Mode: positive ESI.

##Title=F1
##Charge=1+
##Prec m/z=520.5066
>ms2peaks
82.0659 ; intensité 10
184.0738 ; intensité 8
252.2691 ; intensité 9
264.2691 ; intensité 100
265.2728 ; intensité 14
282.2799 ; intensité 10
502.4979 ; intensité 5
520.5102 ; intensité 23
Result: Composition C34H66NO2+; not identified further. Class: Sphingolipids. (p = 1.00). Eluted at 777 s.
Assigned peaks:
m/z 82.0659 C5H8N+
m/z 252.2691 C17H34N+
m/z 264.2691 C18H34N+
m/z 282.2799 C18H36NO+
m/z 502.4979 C34H64NO+ (H2O lost)
m/z 520.5102 precursor

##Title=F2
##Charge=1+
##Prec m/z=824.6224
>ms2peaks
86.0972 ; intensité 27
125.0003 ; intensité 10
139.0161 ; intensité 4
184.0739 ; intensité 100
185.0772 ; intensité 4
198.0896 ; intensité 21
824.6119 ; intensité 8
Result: Likely formula C47H86NO8P ([M+H]+, ion C47H87NO8P+). Class: Glycerophospholipids. (p = 0.93). Eluted at 781 s.
Assigned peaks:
m/z 86.0972 C5H12N+
m/z 125.0003 C2H6O4P+
m/z 139.0161 C3H8O4P+
m/z 198.0896 C6H17NO4P+
m/z 824.6119 precursor

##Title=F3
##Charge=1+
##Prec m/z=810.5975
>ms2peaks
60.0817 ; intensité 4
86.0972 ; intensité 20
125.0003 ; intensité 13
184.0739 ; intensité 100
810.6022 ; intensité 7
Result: Fragments are those of a phosphatidylcholine. Mass fits PC 38:4, C46H84NO8P, as [M+H]+. Eluted at 782 s.
Assigned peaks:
m/z 60.0817 C3H10N+
m/z 86.0972 C5H12N+
m/z 125.0003 C2H6O4P+
m/z 810.6022 precursor

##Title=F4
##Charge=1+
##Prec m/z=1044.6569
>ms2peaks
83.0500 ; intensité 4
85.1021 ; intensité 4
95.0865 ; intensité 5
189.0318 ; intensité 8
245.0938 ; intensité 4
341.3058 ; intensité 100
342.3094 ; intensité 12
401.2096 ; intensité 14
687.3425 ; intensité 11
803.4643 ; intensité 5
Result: Not annotated. Eluted at 783 s.

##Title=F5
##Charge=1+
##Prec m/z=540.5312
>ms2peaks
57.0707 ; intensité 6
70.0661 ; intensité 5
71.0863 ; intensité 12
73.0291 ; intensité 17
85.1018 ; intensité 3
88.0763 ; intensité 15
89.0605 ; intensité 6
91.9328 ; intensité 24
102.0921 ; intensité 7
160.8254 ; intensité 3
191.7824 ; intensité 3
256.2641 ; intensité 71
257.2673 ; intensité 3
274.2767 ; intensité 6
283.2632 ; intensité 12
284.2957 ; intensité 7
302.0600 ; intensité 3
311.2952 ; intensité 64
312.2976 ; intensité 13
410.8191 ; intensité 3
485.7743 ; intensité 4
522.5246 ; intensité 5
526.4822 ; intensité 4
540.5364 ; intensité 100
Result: Composition C34H70NO3+; not identified further. (p = 0.98). Eluted at 787 s.
Structure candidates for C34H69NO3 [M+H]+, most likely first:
2-[dodecyl(2-hydroxyethyl)amino]ethyl octadecanoate, CCCCCCCCCCCCCCCCCC(=O)OCCN(CCO)CCCCCCCCCCCC 0.14
not listed 0.86
Assigned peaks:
m/z 57.0707 C4H9+
m/z 70.0661 C4H8N+
m/z 71.0863 C5H11+
m/z 73.0291 C3H5O2+
m/z 85.1018 C6H13+
m/z 88.0763 C4H10NO+
m/z 102.0921 C5H12NO+
m/z 256.2641 C16H34NO+
m/z 274.2767 C16H36NO2+
m/z 283.2632 C18H35O2+
m/z 284.2957 C18H38NO+
m/z 311.2952 C20H39O2+
m/z 522.5246 C34H68NO2+ (H2O lost)
m/z 540.5364 precursor

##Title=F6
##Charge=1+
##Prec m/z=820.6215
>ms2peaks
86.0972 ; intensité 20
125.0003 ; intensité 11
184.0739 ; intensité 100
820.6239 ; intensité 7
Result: Lipid: PC O-40:6 (C48H86NO7P, [M+H]+). Only the total of carbons and double bonds is known. Eluted at 788 s.
Assigned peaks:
m/z 86.0972 C5H12N+
m/z 125.0003 C2H6O4P+
m/z 820.6239 precursor

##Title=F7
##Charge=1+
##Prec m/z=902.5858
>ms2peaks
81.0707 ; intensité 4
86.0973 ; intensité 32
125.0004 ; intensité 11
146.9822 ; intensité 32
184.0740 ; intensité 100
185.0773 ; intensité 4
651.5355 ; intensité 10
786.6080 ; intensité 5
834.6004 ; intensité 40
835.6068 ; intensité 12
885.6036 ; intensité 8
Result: Composition C49H86NNaO10P+; not identified further. Another ion of the same compound would help confirm this. (p = 0.92). Eluted at 790 s.
Assigned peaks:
m/z 81.0707 C6H9+
m/z 86.0973 C5H12N+
m/z 146.9822 C2H5NaO4P+

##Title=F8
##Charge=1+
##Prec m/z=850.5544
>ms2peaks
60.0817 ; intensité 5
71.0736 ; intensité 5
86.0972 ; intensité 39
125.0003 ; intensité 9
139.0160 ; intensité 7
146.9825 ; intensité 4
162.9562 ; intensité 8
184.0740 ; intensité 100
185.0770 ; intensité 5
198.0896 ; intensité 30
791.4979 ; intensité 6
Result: No annotation. Eluted at 790 s.

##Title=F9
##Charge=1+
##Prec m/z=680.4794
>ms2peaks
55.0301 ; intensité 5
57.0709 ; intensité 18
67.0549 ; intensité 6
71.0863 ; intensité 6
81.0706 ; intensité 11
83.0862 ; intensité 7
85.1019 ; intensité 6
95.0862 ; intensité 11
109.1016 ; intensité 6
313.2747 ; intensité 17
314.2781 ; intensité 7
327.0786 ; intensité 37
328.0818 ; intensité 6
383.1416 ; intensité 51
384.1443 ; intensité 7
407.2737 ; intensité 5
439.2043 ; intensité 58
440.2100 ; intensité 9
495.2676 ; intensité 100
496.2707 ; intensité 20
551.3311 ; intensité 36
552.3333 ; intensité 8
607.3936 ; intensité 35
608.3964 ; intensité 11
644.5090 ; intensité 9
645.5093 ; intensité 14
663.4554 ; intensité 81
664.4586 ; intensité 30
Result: Composition C42H67NO4P+; not identified further. Class: Organic phosphoric acids and derivatives. (p = 0.94). Eluted at 790 s.
Assigned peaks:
m/z 57.0709 C4H9+
m/z 67.0549 C5H7+
m/z 71.0863 C5H11+
m/z 81.0706 C6H9+
m/z 83.0862 C6H11+
m/z 85.1019 C6H13+
m/z 95.0862 C7H11+
m/z 109.1016 C8H13+
m/z 327.0786 C18H16O4P+
m/z 383.1416 C22H24O4P+
m/z 407.2737 C24H40O3P+
m/z 439.2043 C26H32O4P+
m/z 495.2676 C30H40O4P+ (C12H27N lost)
m/z 551.3311 C34H48O4P+ (C8H19N lost)
m/z 607.3936 C38H56O4P+ (C4H11N lost)
m/z 663.4554 C42H64O4P+ (NH3 lost)

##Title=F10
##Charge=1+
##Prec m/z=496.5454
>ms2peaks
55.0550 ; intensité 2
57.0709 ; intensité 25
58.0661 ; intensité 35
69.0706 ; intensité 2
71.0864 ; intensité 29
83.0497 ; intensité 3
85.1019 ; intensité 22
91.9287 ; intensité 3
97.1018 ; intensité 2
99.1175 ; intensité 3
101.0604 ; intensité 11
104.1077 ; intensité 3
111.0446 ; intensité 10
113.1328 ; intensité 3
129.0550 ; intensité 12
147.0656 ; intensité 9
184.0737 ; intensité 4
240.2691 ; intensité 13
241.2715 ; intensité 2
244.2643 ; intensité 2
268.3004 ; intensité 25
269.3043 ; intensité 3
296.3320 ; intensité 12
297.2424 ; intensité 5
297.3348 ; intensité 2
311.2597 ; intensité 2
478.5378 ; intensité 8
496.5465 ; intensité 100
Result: Likely formula C33H69NO ([M+H]+, ion C33H70NO+). (p = 0.94). Eluted at 791 s.
Assigned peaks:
m/z 55.0550 C4H7+
m/z 57.0709 C4H9+
m/z 58.0661 C3H8N+
m/z 69.0706 C5H9+
m/z 71.0864 C5H11+
m/z 85.1019 C6H13+
m/z 97.1018 C7H13+
m/z 99.1175 C7H15+
m/z 104.1077 C5H14NO+
m/z 113.1328 C8H17+
m/z 240.2691 C16H34N+
m/z 244.2643 C15H34NO+
m/z 268.3004 C18H38N+
m/z 296.3320 C20H42N+
m/z 478.5378 C33H68N+ (H2O lost)
m/z 496.5465 precursor

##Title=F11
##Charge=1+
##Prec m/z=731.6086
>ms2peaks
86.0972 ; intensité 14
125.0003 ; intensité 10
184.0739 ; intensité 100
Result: Level 3: SM 36:1;O2 | C41H83N2O6P | [M+H]+. Eluted at 792 s.
Assigned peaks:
m/z 86.0972 C5H12N+

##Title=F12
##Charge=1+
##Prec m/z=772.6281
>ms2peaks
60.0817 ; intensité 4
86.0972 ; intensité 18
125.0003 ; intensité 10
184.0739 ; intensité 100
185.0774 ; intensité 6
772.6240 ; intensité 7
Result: [M+H]+ of PC O-36:2, C44H86NO7P. (p = 0.99). Eluted at 798 s.
Assigned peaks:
m/z 60.0817 C3H10N+
m/z 86.0972 C5H12N+
m/z 125.0003 C2H6O4P+
m/z 772.6240 precursor

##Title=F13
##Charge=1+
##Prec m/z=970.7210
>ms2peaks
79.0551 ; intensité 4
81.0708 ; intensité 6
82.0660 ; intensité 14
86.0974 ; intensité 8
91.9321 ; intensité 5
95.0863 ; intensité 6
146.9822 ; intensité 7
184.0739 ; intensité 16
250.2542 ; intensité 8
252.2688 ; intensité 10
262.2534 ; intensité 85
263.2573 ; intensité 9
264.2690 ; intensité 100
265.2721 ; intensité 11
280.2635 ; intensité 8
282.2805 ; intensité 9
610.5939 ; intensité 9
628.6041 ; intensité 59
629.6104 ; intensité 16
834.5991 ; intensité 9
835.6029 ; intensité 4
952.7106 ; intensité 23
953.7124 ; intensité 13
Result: Likely formula C54H99NO13 ([M+H]+, ion C54H100NO13+). Class: Sphingolipids. (p = 0.98). Eluted at 798 s.
Assigned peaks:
m/z 79.0551 C6H7+
m/z 81.0708 C6H9+
m/z 82.0660 C5H8N+
m/z 86.0974 C5H12N+
m/z 95.0863 C7H11+
m/z 250.2542 C17H32N+
m/z 252.2688 C17H34N+
m/z 262.2534 C18H32N+
m/z 264.2690 C18H34N+
m/z 280.2635 C18H34NO+
m/z 282.2805 C18H36NO+
m/z 610.5939 C42H76NO+
m/z 628.6041 C42H78NO2+
m/z 834.5991 C44H84NO13+ (C10H16 lost)
m/z 952.7106 C54H98NO12+ (H2O lost)

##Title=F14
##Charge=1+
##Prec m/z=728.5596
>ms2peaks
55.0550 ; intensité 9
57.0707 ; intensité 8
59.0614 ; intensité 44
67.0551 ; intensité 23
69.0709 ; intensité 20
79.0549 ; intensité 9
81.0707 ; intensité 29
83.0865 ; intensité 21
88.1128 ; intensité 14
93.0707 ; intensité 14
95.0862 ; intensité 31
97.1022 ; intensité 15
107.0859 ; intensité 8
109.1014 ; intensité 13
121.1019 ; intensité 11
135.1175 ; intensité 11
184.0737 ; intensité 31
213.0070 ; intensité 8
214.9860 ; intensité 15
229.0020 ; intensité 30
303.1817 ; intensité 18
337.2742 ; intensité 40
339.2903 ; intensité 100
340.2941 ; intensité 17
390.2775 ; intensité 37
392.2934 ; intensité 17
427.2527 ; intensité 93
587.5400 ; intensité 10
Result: Composition C41H79NO7P+; not identified further. Class: Glycerophospholipids. (p = 1.00). Eluted at 799 s.
Assigned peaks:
m/z 55.0550 C4H7+
m/z 57.0707 C4H9+
m/z 67.0551 C5H7+
m/z 69.0709 C5H9+
m/z 79.0549 C6H7+
m/z 81.0707 C6H9+
m/z 83.0865 C6H11+
m/z 88.1128 C5H14N+
m/z 93.0707 C7H9+
m/z 95.0862 C7H11+
m/z 97.1022 C7H13+
m/z 107.0859 C8H11+
m/z 109.1014 C8H13+
m/z 121.1019 C9H13+
m/z 135.1175 C10H15+
m/z 337.2742 C21H37O3+
m/z 339.2903 C21H39O3+
m/z 390.2775 C20H41NO4P+
m/z 392.2934 C20H43NO4P+
m/z 587.5400 C39H71O3+ (C2H8NO4P lost)

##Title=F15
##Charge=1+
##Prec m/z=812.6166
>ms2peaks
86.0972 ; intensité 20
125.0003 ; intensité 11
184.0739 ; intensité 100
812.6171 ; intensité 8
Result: Level 3: PC 38:3 | C46H86NO8P | [M+H]+. Sum composition; the individual chains are not resolved. Eluted at 799 s.
Assigned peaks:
m/z 86.0972 C5H12N+
m/z 125.0003 C2H6O4P+
m/z 812.6171 precursor

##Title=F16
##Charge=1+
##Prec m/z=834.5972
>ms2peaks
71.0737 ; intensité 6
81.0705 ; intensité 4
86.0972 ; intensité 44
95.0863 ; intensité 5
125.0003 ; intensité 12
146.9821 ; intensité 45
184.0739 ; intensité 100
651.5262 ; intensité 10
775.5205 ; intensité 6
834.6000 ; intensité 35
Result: [M+H]+ of PC 40:6, C48H84NO8P. (p = 0.96). Eluted at 803 s.
Assigned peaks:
m/z 81.0705 C6H9+
m/z 86.0972 C5H12N+
m/z 95.0863 C7H11+
m/z 125.0003 C2H6O4P+
m/z 834.6000 precursor

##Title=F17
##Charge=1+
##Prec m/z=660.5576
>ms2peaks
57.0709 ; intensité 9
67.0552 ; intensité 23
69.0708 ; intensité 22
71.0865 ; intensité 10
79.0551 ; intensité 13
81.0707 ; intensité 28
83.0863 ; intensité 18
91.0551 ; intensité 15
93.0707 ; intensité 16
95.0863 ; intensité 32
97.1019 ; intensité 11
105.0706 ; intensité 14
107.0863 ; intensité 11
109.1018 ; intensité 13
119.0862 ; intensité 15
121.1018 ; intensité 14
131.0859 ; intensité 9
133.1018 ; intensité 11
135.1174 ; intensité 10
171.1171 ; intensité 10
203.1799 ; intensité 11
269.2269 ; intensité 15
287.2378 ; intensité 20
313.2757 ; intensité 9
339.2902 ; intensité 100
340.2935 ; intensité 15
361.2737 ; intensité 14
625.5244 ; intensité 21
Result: Level 3: DG 18:1_20:4 | C41H70O5 | [M+NH4]+. Chain lengths come from the fragments; sn-positions and double-bond positions are open. Eluted at 804 s.
Assigned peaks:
m/z 57.0709 C4H9+
m/z 67.0552 C5H7+
m/z 69.0708 C5H9+
m/z 71.0865 C5H11+
m/z 79.0551 C6H7+
m/z 81.0707 C6H9+
m/z 83.0863 C6H11+
m/z 91.0551 C7H7+
m/z 93.0707 C7H9+
m/z 95.0863 C7H11+
m/z 97.1019 C7H13+
m/z 105.0706 C8H9+
m/z 107.0863 C8H11+
m/z 109.1018 C8H13+
m/z 119.0862 C9H11+
m/z 121.1018 C9H13+
m/z 131.0859 C10H11+
m/z 133.1018 C10H13+
m/z 135.1174 C10H15+
m/z 171.1171 C13H15+
m/z 203.1799 C15H23+
m/z 269.2269 C20H29+
m/z 287.2378 C20H31O+
m/z 313.2757 C19H37O3+
m/z 339.2902 C21H39O3+
m/z 361.2737 C23H37O3+
m/z 625.5244 C41H69O4+ (H2O + NH3 lost)

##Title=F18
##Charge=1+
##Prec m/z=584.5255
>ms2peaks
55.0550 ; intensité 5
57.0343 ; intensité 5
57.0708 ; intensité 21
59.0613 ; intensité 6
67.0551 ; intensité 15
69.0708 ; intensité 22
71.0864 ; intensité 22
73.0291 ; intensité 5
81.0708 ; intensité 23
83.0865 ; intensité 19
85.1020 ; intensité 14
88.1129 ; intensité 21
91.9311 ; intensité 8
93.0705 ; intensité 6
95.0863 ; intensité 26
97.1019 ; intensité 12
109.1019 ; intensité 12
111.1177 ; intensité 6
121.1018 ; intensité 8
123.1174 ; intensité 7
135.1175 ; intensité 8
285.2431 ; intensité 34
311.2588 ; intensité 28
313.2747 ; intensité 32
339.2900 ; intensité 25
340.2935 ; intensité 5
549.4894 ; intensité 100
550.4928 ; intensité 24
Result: Composition C35H70NO5+; not identified further. Class: Glycerolipids. (p = 1.00). Eluted at 804 s.
Assigned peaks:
m/z 55.0550 C4H7+
m/z 57.0343 C3H5O+
m/z 57.0708 C4H9+
m/z 67.0551 C5H7+
m/z 69.0708 C5H9+
m/z 71.0864 C5H11+
m/z 73.0291 C3H5O2+
m/z 81.0708 C6H9+
m/z 83.0865 C6H11+
m/z 85.1020 C6H13+
m/z 93.0705 C7H9+
m/z 95.0863 C7H11+
m/z 97.1019 C7H13+
m/z 109.1019 C8H13+
m/z 111.1177 C8H15+
m/z 121.1018 C9H13+
m/z 123.1174 C9H15+
m/z 135.1175 C10H15+
m/z 285.2431 C17H33O3+
m/z 311.2588 C19H35O3+
m/z 313.2747 C19H37O3+
m/z 339.2900 C21H39O3+
m/z 549.4894 C35H65O4+ (H2O + NH3 lost)

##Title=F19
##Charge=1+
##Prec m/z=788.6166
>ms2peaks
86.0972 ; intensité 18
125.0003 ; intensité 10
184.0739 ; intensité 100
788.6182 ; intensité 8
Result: [M+H]+ of PC 36:1, C44H86NO8P (rule-based lipid annotation). Sum composition; the individual chains are not resolved. Eluted at 805 s.
Assigned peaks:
m/z 86.0972 C5H12N+
m/z 125.0003 C2H6O4P+
m/z 788.6182 precursor

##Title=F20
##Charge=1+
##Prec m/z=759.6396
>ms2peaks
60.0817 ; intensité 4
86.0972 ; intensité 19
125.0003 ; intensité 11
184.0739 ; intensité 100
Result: Fragments are those of a sphingomyelin. Mass fits SM 38:1;O2, C43H87N2O6P, as [M+H]+. Only the total of carbons and double bonds is known. Eluted at 805 s.
Assigned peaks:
m/z 60.0817 C3H10N+
m/z 86.0972 C5H12N+

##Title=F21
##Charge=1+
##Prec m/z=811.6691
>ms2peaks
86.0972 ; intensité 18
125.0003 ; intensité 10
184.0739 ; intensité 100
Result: sphingomyelin; SM 42:3;O2; C47H91N2O6P; [M+H]+. Only the total of carbons and double bonds is known. Eluted at 806 s.
Assigned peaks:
m/z 86.0972 C5H12N+

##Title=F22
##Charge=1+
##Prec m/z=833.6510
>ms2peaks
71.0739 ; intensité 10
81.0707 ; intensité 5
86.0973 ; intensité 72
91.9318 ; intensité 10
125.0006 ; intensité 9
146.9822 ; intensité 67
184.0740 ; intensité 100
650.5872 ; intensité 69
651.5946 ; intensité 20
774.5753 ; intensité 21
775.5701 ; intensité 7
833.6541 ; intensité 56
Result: Composition C47H91N2NaO6P+; not identified further. Class: Sphingolipids. (p = 0.99). Eluted at 806 s.
Assigned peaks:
m/z 81.0707 C6H9+
m/z 86.0973 C5H12N+
m/z 833.6541 precursor

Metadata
Species: Homo sapiens
Instrument: Q-Exactive
Preparation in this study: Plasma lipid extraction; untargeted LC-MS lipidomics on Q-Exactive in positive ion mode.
Clinical group: normal control
Method: positive mode LC-MS, Q-Exactive
Material: plasma
Dataset: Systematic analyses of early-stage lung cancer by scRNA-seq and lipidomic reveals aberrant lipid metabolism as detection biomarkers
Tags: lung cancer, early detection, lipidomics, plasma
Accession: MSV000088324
